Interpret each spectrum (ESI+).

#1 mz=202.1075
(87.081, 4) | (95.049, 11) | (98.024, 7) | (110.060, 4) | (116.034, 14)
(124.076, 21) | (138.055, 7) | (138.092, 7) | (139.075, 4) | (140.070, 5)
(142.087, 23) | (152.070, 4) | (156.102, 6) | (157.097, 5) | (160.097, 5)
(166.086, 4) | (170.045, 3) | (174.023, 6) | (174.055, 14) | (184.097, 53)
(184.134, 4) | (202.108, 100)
The ion is C9H16NO4+. RT = 35 s

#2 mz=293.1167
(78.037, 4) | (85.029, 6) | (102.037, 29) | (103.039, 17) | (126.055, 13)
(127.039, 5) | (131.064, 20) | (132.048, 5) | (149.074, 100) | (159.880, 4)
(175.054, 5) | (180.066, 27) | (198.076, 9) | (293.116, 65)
The ion is C11H21N2O5S+. RT = 117 s

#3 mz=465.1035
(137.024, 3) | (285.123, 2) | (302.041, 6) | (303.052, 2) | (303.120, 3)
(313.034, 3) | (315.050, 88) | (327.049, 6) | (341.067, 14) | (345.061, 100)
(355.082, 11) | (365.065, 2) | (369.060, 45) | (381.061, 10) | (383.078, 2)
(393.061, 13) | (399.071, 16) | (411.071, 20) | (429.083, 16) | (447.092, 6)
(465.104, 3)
Peaks explained: 429.083 C21H17O10+, 411.071 C21H15O9+, 399.071 C20H15O9+, 369.060 C19H13O8+, 345.061 C17H13O8+, 315.050 C16H11O7+. The ion is C21H21O12+. RT = 127 s

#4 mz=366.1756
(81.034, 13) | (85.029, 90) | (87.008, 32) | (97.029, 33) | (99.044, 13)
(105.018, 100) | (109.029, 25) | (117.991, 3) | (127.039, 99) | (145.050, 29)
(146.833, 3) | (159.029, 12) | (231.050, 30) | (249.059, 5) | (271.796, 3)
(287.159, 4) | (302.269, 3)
Likely formula C15H24O9 ([M+NH4]+, ion C15H28NO9+). RT = 143 s.
Chance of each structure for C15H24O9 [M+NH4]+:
  CCC=CCCOC1OC(COC(=O)CC(=O)O)C(O)C(O)C1O 0.43
  not listed 0.57

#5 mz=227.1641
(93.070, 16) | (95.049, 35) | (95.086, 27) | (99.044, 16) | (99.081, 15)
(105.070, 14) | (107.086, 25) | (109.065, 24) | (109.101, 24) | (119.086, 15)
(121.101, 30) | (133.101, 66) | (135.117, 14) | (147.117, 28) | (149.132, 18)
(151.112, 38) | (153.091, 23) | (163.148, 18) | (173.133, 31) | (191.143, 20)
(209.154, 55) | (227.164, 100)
Level 3: related to the [M+H]+ ion of Walleminone, C=C1CC(O)C(O)C(C)C(=O)CC2C1CC2(C)C, with -C2H2 (-26.0157 Da). Formula C13H22O3, [M+H]+. The scaffold is a hypothesis. RT = 145 s

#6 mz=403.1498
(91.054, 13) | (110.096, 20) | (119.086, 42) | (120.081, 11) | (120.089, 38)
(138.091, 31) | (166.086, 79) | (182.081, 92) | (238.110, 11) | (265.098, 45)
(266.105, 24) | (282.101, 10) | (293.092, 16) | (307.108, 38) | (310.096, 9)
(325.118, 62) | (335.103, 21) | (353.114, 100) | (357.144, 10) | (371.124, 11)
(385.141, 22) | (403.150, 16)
Ion formula probably C20H23N2O7+. Another ion of the same compound would help confirm this. RT = 163 s

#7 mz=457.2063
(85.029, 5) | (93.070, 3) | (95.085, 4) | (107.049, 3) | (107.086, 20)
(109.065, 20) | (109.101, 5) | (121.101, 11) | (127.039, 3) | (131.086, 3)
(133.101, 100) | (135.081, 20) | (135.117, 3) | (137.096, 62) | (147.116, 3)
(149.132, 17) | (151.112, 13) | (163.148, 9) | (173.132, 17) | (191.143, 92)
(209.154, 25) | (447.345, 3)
The ion is C22H33O10+. Likely class: Fatty Acyls. RT = 177 s

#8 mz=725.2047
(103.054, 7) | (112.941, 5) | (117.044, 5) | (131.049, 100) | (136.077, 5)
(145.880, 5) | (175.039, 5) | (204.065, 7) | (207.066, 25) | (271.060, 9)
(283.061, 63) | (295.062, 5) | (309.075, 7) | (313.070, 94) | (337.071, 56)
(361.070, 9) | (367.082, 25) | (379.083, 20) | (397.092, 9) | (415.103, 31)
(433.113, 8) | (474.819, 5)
Likely formula C36H36O16 ([M+H]+, ion C36H37O16+). Likely class: Flavonoids. RT = 185 s.
Chance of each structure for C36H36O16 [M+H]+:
  O=C(C=Cc1ccccc1)OCC1OC(OC2C(c3c(O)cc4oc(-c5ccc(O)cc5)cc(=O)c4c3O)OC(CO)C(O)C2O)C(O)C(O)C1O (in silico) 0.09
  O=C(C=Cc1ccccc1)OCC1OC(Oc2cc3oc(-c4ccc(O)cc4)cc(=O)c3c(O)c2C2OC(CO)C(O)C(O)C2O)C(O)C(O)C1O (in silico) 0.07
  not listed 0.84

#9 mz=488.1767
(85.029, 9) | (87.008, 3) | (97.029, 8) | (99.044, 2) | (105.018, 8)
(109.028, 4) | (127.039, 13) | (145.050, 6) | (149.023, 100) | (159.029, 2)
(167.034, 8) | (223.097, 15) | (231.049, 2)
Likely formula C21H26O12 ([M+NH4]+, ion C21H30NO12+). Likely class: Carboxylic acids and derivatives. RT = 206 s.
Chance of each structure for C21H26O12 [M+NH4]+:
  CCCCOC(=O)c1ccccc1C(=O)OC1OC(COC(=O)CC(=O)O)C(O)C(O)C1O (in silico) 0.17
  not listed 0.83

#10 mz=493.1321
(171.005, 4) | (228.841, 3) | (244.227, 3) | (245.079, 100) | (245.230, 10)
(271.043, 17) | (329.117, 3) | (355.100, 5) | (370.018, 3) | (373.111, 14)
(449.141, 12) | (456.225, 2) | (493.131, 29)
Likely formula C21H26O12 ([M+Na]+, ion C21H26NaO12+). RT = 207 s.
Chance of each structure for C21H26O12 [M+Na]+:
  CCCCOC(=O)c1ccccc1C(=O)OC1OC(COC(=O)CC(=O)O)C(O)C(O)C1O (in silico) 0.14
  not listed 0.86

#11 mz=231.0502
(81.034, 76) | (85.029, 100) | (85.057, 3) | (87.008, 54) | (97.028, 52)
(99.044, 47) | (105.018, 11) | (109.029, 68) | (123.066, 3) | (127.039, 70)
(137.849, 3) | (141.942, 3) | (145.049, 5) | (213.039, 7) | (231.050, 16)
The ion is C9H11O7+. RT = 216 s

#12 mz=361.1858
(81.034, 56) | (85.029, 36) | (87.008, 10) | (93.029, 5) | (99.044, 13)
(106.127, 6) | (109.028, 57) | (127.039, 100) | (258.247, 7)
Peaks explained: 127.039 C6H7O3+, 109.028 C6H5O2+, 99.044 C5H7O2+, 87.008 C3H3O3+, 85.029 C4H5O2+, 81.034 C5H5O+. The ion is C17H29O8+. RT = 217 s

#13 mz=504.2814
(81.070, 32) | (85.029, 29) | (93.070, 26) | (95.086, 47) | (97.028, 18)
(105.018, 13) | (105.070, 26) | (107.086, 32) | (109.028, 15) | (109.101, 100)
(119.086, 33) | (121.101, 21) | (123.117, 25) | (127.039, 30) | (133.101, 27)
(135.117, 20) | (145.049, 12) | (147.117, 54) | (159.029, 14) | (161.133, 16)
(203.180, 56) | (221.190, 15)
Assigned ions: 203.180 C15H23+, 147.117 C11H15+, 109.101 C8H13+, 95.086 C7H11+. Likely formula C24H38O10 ([M+NH4]+, ion C24H42NO10+). Likely class: Prenol lipids. RT = 224 s

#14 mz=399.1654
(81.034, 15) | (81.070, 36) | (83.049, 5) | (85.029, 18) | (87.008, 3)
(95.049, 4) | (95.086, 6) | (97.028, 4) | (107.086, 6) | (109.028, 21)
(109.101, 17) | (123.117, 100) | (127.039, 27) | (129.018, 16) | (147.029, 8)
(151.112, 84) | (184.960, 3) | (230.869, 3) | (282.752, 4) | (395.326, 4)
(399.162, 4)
Peaks explained: 151.112 C10H15O+, 123.117 C9H15+. The ion is C19H27O9+. RT = 224 s

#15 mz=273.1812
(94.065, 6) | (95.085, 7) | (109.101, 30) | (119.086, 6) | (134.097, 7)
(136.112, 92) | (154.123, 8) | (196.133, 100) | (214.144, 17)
Likely formula C13H21NO4 ([M+NH4]+, ion C13H25N2O4+). RT = 231 s

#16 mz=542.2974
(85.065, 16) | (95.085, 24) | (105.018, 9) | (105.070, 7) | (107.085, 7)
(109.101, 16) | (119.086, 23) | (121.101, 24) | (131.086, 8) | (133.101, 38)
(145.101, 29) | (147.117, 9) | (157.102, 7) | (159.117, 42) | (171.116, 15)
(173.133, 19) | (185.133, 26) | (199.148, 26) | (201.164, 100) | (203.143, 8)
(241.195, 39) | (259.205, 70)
Main product ions: 259.205 C18H27O+, 201.164 C15H21+, 159.117 C12H15+. Likely formula C27H40O10 ([M+NH4]+, ion C27H44NO10+). RT = 239 s

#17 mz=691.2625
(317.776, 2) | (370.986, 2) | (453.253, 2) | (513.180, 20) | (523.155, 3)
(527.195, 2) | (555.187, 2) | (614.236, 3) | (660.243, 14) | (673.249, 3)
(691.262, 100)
Formula C32H39FN4O12 ([M+H]+), rings plus double bonds: 15. No structure assigned. RT = 273 s

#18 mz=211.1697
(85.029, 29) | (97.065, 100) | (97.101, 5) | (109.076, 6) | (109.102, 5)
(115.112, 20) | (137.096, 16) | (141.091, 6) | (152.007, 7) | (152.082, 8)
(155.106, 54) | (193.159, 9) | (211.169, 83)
The ion is C13H23O2+. RT = 297 s

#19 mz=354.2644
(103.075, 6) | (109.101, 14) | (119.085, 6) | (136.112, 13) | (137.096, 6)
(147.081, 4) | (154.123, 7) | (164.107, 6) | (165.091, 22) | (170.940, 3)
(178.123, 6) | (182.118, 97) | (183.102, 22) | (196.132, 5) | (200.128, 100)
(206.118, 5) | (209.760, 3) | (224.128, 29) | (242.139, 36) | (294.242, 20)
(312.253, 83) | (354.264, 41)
Main product ions: 312.253 C18H34NO3+, 242.139 C12H20NO4+, 200.128 C10H18NO3+, 182.118 C10H16NO2+. The ion is C20H36NO4+. RT = 313 s

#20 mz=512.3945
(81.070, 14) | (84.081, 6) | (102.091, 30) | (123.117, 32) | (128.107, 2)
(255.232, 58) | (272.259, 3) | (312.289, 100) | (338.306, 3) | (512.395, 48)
Fragments: 312.289 C19H38NO2+, 255.232 C16H31O2+, 123.117 C9H15+, 102.091 C5H12NO+. Ion formula probably C29H54NO6+. RT = 321 s

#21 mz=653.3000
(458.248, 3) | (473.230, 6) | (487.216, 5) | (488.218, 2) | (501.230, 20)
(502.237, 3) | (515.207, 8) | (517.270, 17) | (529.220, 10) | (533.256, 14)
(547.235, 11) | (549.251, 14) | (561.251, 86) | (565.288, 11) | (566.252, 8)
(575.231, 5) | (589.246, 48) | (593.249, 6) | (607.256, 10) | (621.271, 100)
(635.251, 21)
Peaks explained: 621.271 C36H37N4O6+, 589.246 C35H33N4O5+, 561.251 C34H33N4O4+. Likely formula C37H40N4O7 ([M+H]+, ion C37H41N4O7+). Likely class: Tetrapyrroles and derivatives. RT = 338 s.
Chance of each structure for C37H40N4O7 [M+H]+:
  C=Cc1c2[nH]c(c1C)C=C1N=C(C(=C(O)C(=O)OC)C3=NC(=CC4=NC(=C2)C(C)=C4CC)C(C)=C3C(=O)OC)C(CCC(=O)OC)C1C 0.20
  C=Cc1c(C)c2cc3nc(c4c5nc(cc6[nH]c(cc1[nH]2)c(C)c6CC)C(C)=C5C(=O)OC4(OC)C(=O)OC)C(CCC(=O)OC)C3C 0.12
  C=CC1=C(C)C2=NC1=Cc1[nH]c(c(CC)c1C)C=C1N=C(C(C(=O)OC)=C1C)C(C(=O)OC)=C1N=C(C2=CO)C(C)C1CCC(=O)OC 0.08
  C=CC1=C(C)C2=NC1=CC1=NC(=C(CC)C1=CO)C=C1N=C(C(CC(=O)OC)=C3NC(=C2)C(C)C3CCC(=O)OC)C(C(=O)OC)=C1C 0.08
  not listed 0.52

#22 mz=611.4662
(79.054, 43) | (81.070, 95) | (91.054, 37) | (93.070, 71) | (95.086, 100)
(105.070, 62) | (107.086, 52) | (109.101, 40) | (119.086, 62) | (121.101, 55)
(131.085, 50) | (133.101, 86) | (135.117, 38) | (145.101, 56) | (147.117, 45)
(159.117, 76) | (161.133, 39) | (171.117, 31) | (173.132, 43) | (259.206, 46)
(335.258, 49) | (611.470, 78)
Assigned ions: 159.117 C12H15+, 133.101 C10H13+, 119.086 C9H11+, 95.086 C7H11+, 93.070 C7H9+, 81.070 C6H9+. The ion is C39H63O5+. RT = 344 s

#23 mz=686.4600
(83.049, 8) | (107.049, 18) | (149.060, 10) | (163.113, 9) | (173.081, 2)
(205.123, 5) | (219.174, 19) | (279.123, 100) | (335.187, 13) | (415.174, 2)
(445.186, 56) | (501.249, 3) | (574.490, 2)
Likely formula C40H60O8 ([M+NH4]+, ion C40H64NO8+). Likely class: Benzene and substituted derivatives. RT = 344 s.
Chance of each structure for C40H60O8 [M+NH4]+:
  CC(C)(C)c1cc(CCC(=O)OCC2(COC(=O)CCc3cc(C(C)(C)C)c(O)c(C(C)(C)C)c3)COCOC2)cc(C(C)(C)C)c1O (in silico) 0.19
  CC(COC=O)(COC(=O)CCc1cc(C(C)(C)C)c(O)c(C(C)(C)C)c1)COC(=O)CCc1cc(C(C)(C)C)c(O)c(C(C)(C)C)c1 0.05
  not listed 0.76

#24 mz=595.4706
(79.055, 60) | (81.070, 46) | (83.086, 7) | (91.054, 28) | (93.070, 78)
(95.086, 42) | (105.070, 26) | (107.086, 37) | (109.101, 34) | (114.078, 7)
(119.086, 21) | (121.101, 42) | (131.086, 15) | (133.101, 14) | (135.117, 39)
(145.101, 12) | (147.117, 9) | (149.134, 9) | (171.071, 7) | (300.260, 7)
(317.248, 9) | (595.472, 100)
The ion is C39H63O4+. Likely class: Glycerolipids. RT = 349 s

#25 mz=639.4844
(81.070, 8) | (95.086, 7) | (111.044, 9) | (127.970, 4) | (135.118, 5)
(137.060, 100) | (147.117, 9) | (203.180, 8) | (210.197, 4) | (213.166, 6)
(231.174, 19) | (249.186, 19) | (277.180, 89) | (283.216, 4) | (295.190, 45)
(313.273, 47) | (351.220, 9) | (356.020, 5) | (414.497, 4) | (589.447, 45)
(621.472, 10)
The ion is C37H67O8+. Another ion of the same compound would help confirm this. RT = 373 s

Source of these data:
Source: Cucumis melo (melon)
Mass spectrometer: Q Exactive
Material: leaves
Time: 5 days
Treatment: Bacillus subtilis triple mutant alone
Project: bacterized leaves
MassIVE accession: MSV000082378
